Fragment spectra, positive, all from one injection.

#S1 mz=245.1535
S [over 40%]: [149.0963 [C10H13O+ (loss of C6H8O)] 201.1274 [C14H17O+ (loss of C2H4O)] 245.1538 [precursor]]
M [10 to 40%]: [189.1275 [C13H17O+ (loss of C3H4O)] 203.1432 [C14H19O+ (loss of C2H2O)] 227.1430 [C16H19O+ (loss of H2O)]]
W [up to 10%]: [187.1118 199.1481 [C15H19+ (loss of CH2O2)] 202.1308 212.1189 217.1593]
-> The ion is C16H21O2+. Confidence 1.00. Eluted at 242 s.

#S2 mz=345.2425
S [over 40%]: [253.1954 [C19H25+ (loss of C3H8O3)] 327.2318 [C22H31O2+ (loss of H2O)]]
M [10 to 40%]: [81.0701 [C6H9+] 147.1170 [C11H15+ (loss of C11H18O3)] 159.1169 [C12H15+ (loss of C10H18O3)] 161.1329 [C12H17+ (loss of C10H16O3)] 173.1329 [C13H17+ (loss of C9H16O3)] 271.2064 [C19H27O+ (loss of C3H6O2)] 281.2263 [C21H29+ (loss of CH2O2 + H2O)] 286.2386 309.2202 345.2426 [precursor]]
W [up to 10%]: [55.0849 66.9262 93.0699 [C7H9+] 95.0855 [C7H11+] 105.0701 [C8H9+] 107.0858 [C8H11+] 109.1014 [C8H13+] 119.0857 [C9H11+] 121.1016 [C9H13+] 131.0853 [C10H11+] 133.1013 [C10H13+] 145.1016 [C11H13+] 154.0169 171.1171 [C13H15+ (loss of C9H18O3)] 175.1479 [C13H19+ (loss of C9H14O3)] 185.1324 [C14H17+ (loss of C8H16O3)] 199.1483 [C15H19+ (loss of C7H14O3)] 203.1431 [C14H19O+ (loss of C8H14O2)] 225.1629 243.2126 254.2005 273.3035 299.2365 [C21H31O+ (loss of CH2O2)] 327.2676]
-> The ion is C22H33O3+. Confidence 1.00. Eluted at 243 s.
Structure candidates, most likely first: Dinorhyocholic acid, CC(C(=O)O)C1CCC2C3C(O)C(O)C4CC(O)CCC4(C)C3CCC12C as [M+H-2H2O]+: 0.17 | CC1C(=O)OC2CC3C4CCC5CC6OC6CC5(C)C4CCC3(C)C21 as [M+H]+: 0.09 | CC1C(=O)OC2CC3C4CCC5CC(O)C(O)CC5(C)C4CCC3(C)C21 as [M+H-H2O]+: 0.07 | CC(C(=O)O)C1CCC2C3CC(=O)C45CC4CCC5(C)C3CCC12C as [M+H]+: 0.04 | CC1C(=O)OC2CC3C4CCC5CC(=O)CCC5(C)C4CCC3(C)C21 as [M+H]+: 0.04 | not listed: 0.59

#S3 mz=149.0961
S [over 40%]: [149.0963 [precursor]]
M [10 to 40%]: [93.0698 [C7H9+ (loss of C3H4O)] 105.0699 [C8H9+ (loss of C2H4O)] 121.1012 [C9H13+ (loss of CO)]]
W [up to 10%]: [69.0421 79.0545 [C6H7+ (loss of C4H6O)] 91.0543 [C7H7+ (loss of C3H6O)] 91.9115 107.0854 [C8H11+ (loss of C2H2O)] 119.0855 [C9H11+ (loss of CH2O)] 121.0282 125.9609]
-> The ion is C10H13O+. Confidence 1.00. Eluted at 243 s.

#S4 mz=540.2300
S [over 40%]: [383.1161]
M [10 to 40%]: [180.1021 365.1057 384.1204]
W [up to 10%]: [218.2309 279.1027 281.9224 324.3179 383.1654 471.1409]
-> Not annotated. Eluted at 244 s.

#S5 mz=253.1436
S [over 40%]: [137.0596 [C8H9O2+ (loss of C6H12O2)] 157.1017 [C12H13+ (loss of C2H8O4)] 171.1169 [C13H15+ (loss of CH6O4)] 183.1172 197.1333]
M [10 to 40%]: [131.0857 [C10H11+ (loss of C4H10O4)] 169.1011 [C13H13+ (loss of CH8O4)] 210.1366 211.1505 235.1322 [C14H19O3+ (loss of H2O)]]
W [up to 10%]: [107.9196 109.1009 [C8H13+ (loss of C6H8O4)] 143.0859 [C11H11+ (loss of C3H10O4)]]
-> C14H21O4+; most likely C14H20O4 as [M+H]+. No structure assigned. Confidence 0.91. Eluted at 245 s.
Structure candidates for C14H20O4 [M+H]+, most likely first: 7-(3-hydroxy-5-methoxyphenyl)heptanoic acid, COc1cc(O)cc(CCCCCCC(=O)O)c1: 0.07 | COc1cc(CCCCCCC(=O)O)ccc1O (in silico): 0.06 | not listed: 0.87

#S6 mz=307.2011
S [over 40%]: [182.1177 [C10H16NO2+ (loss of C7H11NO)]]
M [10 to 40%]: [122.0965 [C8H12N+ (loss of C9H15NO3)] 164.1072 [C10H14NO+ (loss of C7H13NO2)] 247.1806 [C15H23N2O+ (loss of C2H4O2)]]
W [up to 10%]: [83.0857 [C6H11+] 126.0914 [C7H12NO+ (loss of C10H15NO2)] 183.1212 307.2014 [precursor]]
-> Ion formula probably C17H27N2O3+. Confidence 0.51. Eluted at 246 s.

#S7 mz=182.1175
S [over 40%]: [122.0965 [C8H12N+ (loss of C2H4O2)] 182.1178 [precursor]]
M [10 to 40%]: [164.1072 [C10H14NO+ (loss of H2O)]]
W [up to 10%]: [72.9374 113.9639 118.9677 123.0999 140.0683]
-> C10H16NO2+; most likely C10H15NO2 as [M+H]+. No structure assigned. Confidence 0.98. Eluted at 246 s.

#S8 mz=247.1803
S [over 40%]: [122.0965 [C8H12N+ (loss of C7H11NO)] 247.1811 [precursor]]
M [10 to 40%]: [126.0915 [C7H12NO+ (loss of C8H11N)]]
W [up to 10%]: [55.0547 83.0858 [C6H11+ (loss of C9H12N2O)] 121.0882 123.1000 124.0870 159.1168 229.1238]
-> The ion is C15H23N2O+. Confidence 0.98. Eluted at 246 s.

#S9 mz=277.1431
S [over 40%]: [231.1383 [C15H19O2+ (loss of CH2O2)] 259.1331 [C16H19O3+ (loss of H2O)]]
M [10 to 40%]: [93.0702 [C7H9+ (loss of C9H12O4)] 139.0752 [C8H11O2+ (loss of C8H10O2)] 151.0757 [C9H11O2+ (loss of C7H10O2)] 165.0913 [C10H13O2+ (loss of C6H8O2)] 189.0913 [C12H13O2+ (loss of C4H8O2)] 189.1278 [C13H17O+ (loss of C3H4O3)] 203.1069 [C13H15O2+ (loss of C3H6O2)] 213.1276 [C15H17O+ (loss of CH2O2 + H2O)] 215.1073 [C14H15O2+ (loss of C2H6O2)] 216.1132 217.1226 [C14H17O2+ (loss of C2H4O2)] 226.0985 [C15H14O2+•] 232.1422 241.1226 [C16H17O2+ (loss of 2 H2O)] 277.1434 [precursor]]
W [up to 10%]: [57.0339 81.0700 83.0495 [C5H7O+ (loss of C11H14O3)] 123.0800 149.0965 [C10H13O+ (loss of C6H8O3)] 163.0755 [C10H11O2+ (loss of C6H10O2)] 175.0757 [C11H11O2+ (loss of C5H10O2)] 175.1117 177.0910 [C11H13O2+ (loss of C5H8O2)] 185.1325 [C14H17+ (loss of C2H4O4)] 187.1120 [C13H15O+ (loss of C3H6O3)] 190.0984 199.1120 [C14H15O+ (loss of C2H6O3)] 202.0995 203.1429 [C14H19O+ (loss of C2H2O3)] 223.1118 [C16H15O+ (loss of 3 H2O)] 231.1738 244.1098 260.1358]
-> C16H21O4+; most likely C16H20O4 as [M+H]+. No structure assigned. Confidence 0.85. Eluted at 249 s.
Structure candidates, most likely first: CC1=C(C)C(=O)C(CCC2(C)CCC(=O)O2)=C(C)C1=O as [M+H]+: 0.21 | CC(=CCC1=C(C)C(=O)C(C)=C(C)C1=O)CCC(=O)O as [M+H]+: 0.16 | Tocopheronic acid, CC1=C(C)C(=O)C(CCC(C)(O)CCC(=O)O)=C(C)C1=O as [M+H-H2O]+: 0.07 | not listed: 0.56

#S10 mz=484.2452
S [over 40%]: [359.1611 [C19H23N2O5+ (loss of C7H11NO)]]
M [10 to 40%]: [166.0863 [C9H12NO2+] 180.1024 [C10H14NO2+] 331.1652 [C18H23N2O4+ (loss of C8H11NO2)]]
W [up to 10%]: [151.1111 [C10H15O+] 178.0874 [C10H12NO2+] 180.0816 [C13H10N+] 194.0808 [C10H12NO3+] 360.1611 [C23H22NO3+ (loss of C3H12N2O3)]]
-> C26H34N3O6+; most likely C26H33N3O6 as [M+H]+. No structure assigned. Likely class: Tetrapyrroles and derivatives. Confidence 0.91. Eluted at 252 s.

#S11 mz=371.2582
S [over 40%]: [353.2478 [C24H33O2+ (loss of H2O)] 371.2589 [precursor]]
M [10 to 40%]: [95.0857 [C7H11+] 107.0857 [C8H11+] 121.1012 [C9H13+] 145.1011 [C11H13+] 157.1015 [C12H13+] 159.1172 [C12H15+] 335.2361 [C24H31O+ (loss of 2 H2O)]]
W [up to 10%]: [55.0547 [C4H7+] 81.0702 [C6H9+] 99.0444 [C5H7O2+] 101.0598 [C5H9O2+] 105.0701 [C8H9+] 119.0860 [C9H11+] 131.0855 [C10H11+] 133.1011 [C10H13+] 143.0858 [C11H11+] 147.1171 [C11H15+] 161.1327 [C12H17+] 171.1173 [C13H15+] 173.1326 [C13H17+ (loss of C11H18O3)] 175.1125 [C12H15O+ (loss of C12H20O2)] 183.1170 [C14H15+ (loss of C10H20O3)] 185.1326 [C14H17+ (loss of C10H18O3)] 197.1335 [C15H17+ (loss of C9H18O3)] 199.1482 [C15H19+ (loss of C9H16O3)] 211.1487 [C16H19+ (loss of C8H16O3)] 213.1638 [C16H21+ (loss of C8H14O3)] 245.1532 [C16H21O2+ (loss of C8H14O)] 252.1872 [C19H24+•] 253.1957 [C19H25+ (loss of C5H10O3)] 270.1986 317.2273 [C24H29+ (loss of 3 H2O)] 325.2517 [C23H33O+ (loss of CH2O2)] 354.2522]
-> The ion is C24H35O3+. Confidence 1.00. Eluted at 253 s.

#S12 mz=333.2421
S [over 40%]: [333.2425 [precursor]]
M [10 to 40%]: [95.0856 [C7H11+] 107.0856 [C8H11+] 121.1014 [C9H13+] 135.1168 [C10H15+ (loss of C11H18O3)] 145.1015 [C11H13+ (loss of C10H20O3)] 147.1170 [C11H15+ (loss of C10H18O3)] 149.1328 [C11H17+ (loss of C10H16O3)] 161.1328 [C12H17+ (loss of C9H16O3)] 269.1898 [C19H25O+ (loss of C2H8O2)] 279.2101 [C21H27+ (loss of 3 H2O)] 297.2209 [C21H29O+ (loss of 2 H2O)] 315.2320 [C21H31O2+ (loss of H2O)]]
W [up to 10%]: [79.0546 [C6H7+] 81.0702 [C6H9+] 93.0701 [C7H9+] 105.0702 [C8H9+] 109.1012 [C8H13+] 119.0858 [C9H11+] 131.0857 [C10H11+] 133.1012 [C10H13+] 149.0959 [C10H13O+ (loss of C11H20O2)] 157.1011 [C12H13+ (loss of C9H20O3)] 159.1172 [C12H15+ (loss of C9H18O3)] 171.1167 [C13H15+ (loss of C8H18O3)] 173.1329 [C13H17+ (loss of C8H16O3)] 175.1484 [C13H19+ (loss of C8H14O3)] 177.1274 [C12H17O+ (loss of C9H16O2)] 185.1326 [C14H17+ (loss of C7H16O3)] 187.1122 [C13H15O+ (loss of C8H18O2)] 197.1327 233.1179 [C14H17O3+ (loss of C7H16)] 251.1788 [C19H23+ (loss of C2H10O3)] 269.2251 287.1998 [C19H27O2+ (loss of C2H6O)] 315.1952]
-> C21H33O3+; most likely C21H32O3 as [M+H]+. No structure assigned. Likely class: Steroids and steroid derivatives. Confidence 0.93. Eluted at 253 s.
Structure candidates for C21H32O3 [M+H]+, most likely first: CC12CCC(O)CC1CCC1C2CCC2(C)C(=CC=O)CCC12O: 0.09 | CC12CCC3C(CCC4CC(O)CCC43C)C1CC=C2C(=O)CO (in silico): 0.07 | CC(=O)C1=CC(O)C2C3CCC4CC(O)CCC4(C)C3CCC12C: 0.06 | Alfaxalone, CC(=O)C1CCC2C3CCC4CC(O)CCC4(C)C3C(=O)CC12C: 0.06 | CC(=O)C12OC1CC1C3CCC4CC(O)CCC4(C)C3CCC12C: 0.03 | not listed: 0.69

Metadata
Organism: Rattus norvegicus
Acquired on: Q Exactive
Preparation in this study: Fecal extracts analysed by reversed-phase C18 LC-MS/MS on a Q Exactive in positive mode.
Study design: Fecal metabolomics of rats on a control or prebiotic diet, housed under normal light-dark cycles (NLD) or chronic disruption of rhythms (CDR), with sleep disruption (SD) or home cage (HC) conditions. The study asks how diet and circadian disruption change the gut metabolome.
Material: feces
Treatment: control diet
Setting: normal light-dark cycle
Title: ONR Primary - Rat - fecal
Repository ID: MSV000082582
